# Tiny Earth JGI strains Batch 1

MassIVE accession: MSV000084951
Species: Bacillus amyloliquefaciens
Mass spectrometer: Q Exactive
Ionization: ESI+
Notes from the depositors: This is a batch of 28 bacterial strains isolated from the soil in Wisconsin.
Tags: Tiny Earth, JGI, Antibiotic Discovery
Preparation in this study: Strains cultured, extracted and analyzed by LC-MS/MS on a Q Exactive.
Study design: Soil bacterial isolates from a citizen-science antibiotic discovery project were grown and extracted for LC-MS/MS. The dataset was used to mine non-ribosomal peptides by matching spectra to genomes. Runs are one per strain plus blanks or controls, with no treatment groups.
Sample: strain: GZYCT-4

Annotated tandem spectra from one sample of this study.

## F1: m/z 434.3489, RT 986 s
strong (>30%): 60.0454 [C2H6NO+] 146.0816 [C6H12NO3+] 164.0922 [C6H14NO4+] 182.1029 [C6H16NO5+] 416.3381 [C23H46NO5+] 434.3480 [precursor]
medium (5-30%): 95.0861 [C7H11+] 110.0607 [C6H8NO+] 111.0450 [C6H7O2+] 128.0709 [C6H10NO2+] 135.1175 [C10H15+] 270.2802 [C17H36NO+] 270.3341 365.1032 398.3282 [C23H44NO4+]
weak (<5%): 69.0891 82.0658 [C5H8N+] 109.1254 379.0751
Call: Likely formula C23H47NO6 ([M+H]+, ion C23H48NO6+). Estimated probability 0.81.

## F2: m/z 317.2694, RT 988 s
strong (>30%): 57.0708 [C4H9+] 69.0707 [C5H9+] 71.0864 [C5H11+] 81.0706 [C6H9+] 83.0863 [C6H11+] 85.1019 [C6H13+] 95.0862 [C7H11+] 97.1018 [C7H13+] 109.1018 [C8H13+] 299.2587 [C18H35O3+]
medium (5-30%): 55.0552 [C4H7+] 57.0345 [C3H5O+] 67.0550 [C5H7+] 111.1174 [C8H15+] 123.1173 [C9H15+] 125.1332 [C9H17+] 137.1329 [C10H17+] 151.1486 [C11H19+] 207.2110 [C15H27+] 243.2327 [C15H31O2+]
weak (<5%): 75.0448 225.2218
Call: [M+H]+ of MG 15:0, C18H36O4. Estimated probability 0.92.

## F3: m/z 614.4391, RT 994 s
strong (>30%): 86.0972 [C5H12N+] 102.0556 [C4H8NO2+] 245.1866 [C12H25N2O3+]
medium (5-30%): 84.0451 [C4H6NO+] 240.2328 [C15H30NO+] 342.2639 370.2596 [C20H36NO5+]
weak (<5%): 114.0934 132.1021 164.0759 185.9561 187.0522 199.1812 205.1956 227.1748 287.0436 478.1305
Call: Likely formula C32H59N3O8 ([M+H]+, ion C32H60N3O8+). Estimated probability 0.99.

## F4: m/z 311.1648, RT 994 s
strong (>30%): 135.0444 [C8H7O2+] 161.0964 [C11H13O+] 311.1645 [precursor]
medium (5-30%): 177.0554 [C10H9O3+]
weak (<5%): 50.9816 62.0772 65.0838 203.1070 245.0694 284.3546
Call: Ion formula C20H23O3+; adduct and structure open. Likely class: Linear 1,3-diarylpropanoids. Estimated probability 1.00.

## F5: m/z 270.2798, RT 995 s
strong (>30%): 158.1545 [C9H20NO+] 270.2798 [precursor]
medium (5-30%): 57.0708 [C4H9+] 71.0864 [C5H11+]
weak (<5%): 64.9621 92.0886 148.1334 173.9318 187.9998
Call: Likely formula C17H35NO ([M+H]+, ion C17H36NO+). Estimated probability 0.97.
Structure candidates for C17H35NO [M+H]+, most likely first: N,N-bis(2-ethylhexyl)formamide, CCCCC(CC)CN(C=O)CC(CC)CCCC, p=28%; N,N-dioctylformamide, CCCCCCCCN(C=O)CCCCCCCC, p=6%; N-octylnonanamide, CCCCCCCCNC(=O)CCCCCCCC, p=4%; not listed, p=62%

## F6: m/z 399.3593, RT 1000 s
strong (>30%): 84.0815 [C5H10N+] 399.3592 [precursor]
medium (5-30%): 130.0868 [C6H12NO2+] 147.1133 [C6H15N2O2+] 336.3269 [C22H42NO+]
weak (<5%): 57.0709 71.0864 79.9535 83.0866 96.8605 120.9056 129.1028 350.1835 374.0786
Call: 5-amino-2-(octadecanoylamino)pentanoic acid, CCCCCCCCCCCCCCCCCC(=O)NC(CCCN)C(=O)O or a close isomer (C23H46N2O3, [M+H]+). Likely class: Carboxylic acids and derivatives. Estimated probability 0.92.

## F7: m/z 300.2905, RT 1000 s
strong (>30%): 62.0609 [C2H8NO+]
medium (5-30%): 57.0708 [C4H9+] 283.2639 [C18H35O2+] 300.2903 [precursor]
weak (<5%): 71.0864 [C5H11+] 85.1019 [C6H13+] 95.0862 [C7H11+] 109.1019 [C8H13+] 282.2798 [C18H36NO+]
Call: Palmitoylethanolamide, C18H37NO2, [M+H]+, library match (level 2). SMILES CCCCCCCCCCCCCCCC(=O)NCCO In shorthand, NAE 16:0. Branching and double-bond position are not determined by this spectrum. (Organic acids and derivatives / Carboximidic acids and derivatives)

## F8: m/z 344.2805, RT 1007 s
strong (>30%): 60.0453 [C2H6NO+] 106.0505 [C3H8NO3+]
medium (5-30%): 57.0708 [C4H9+] 71.0863 [C5H11+] 88.0401 [C3H6NO2+]
weak (<5%): 67.0550 [C5H7+] 81.0706 [C6H9+] 85.1019 [C6H13+] 95.0862 [C7H11+] 120.0662
Call: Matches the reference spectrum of Ser-C16:0. Formula C19H37NO4, ion [M+H]+, structure CCCCCCCCCCCCCCCC(=O)NC(CO)C(=O)O. Branching and double-bond position are not determined by this spectrum.
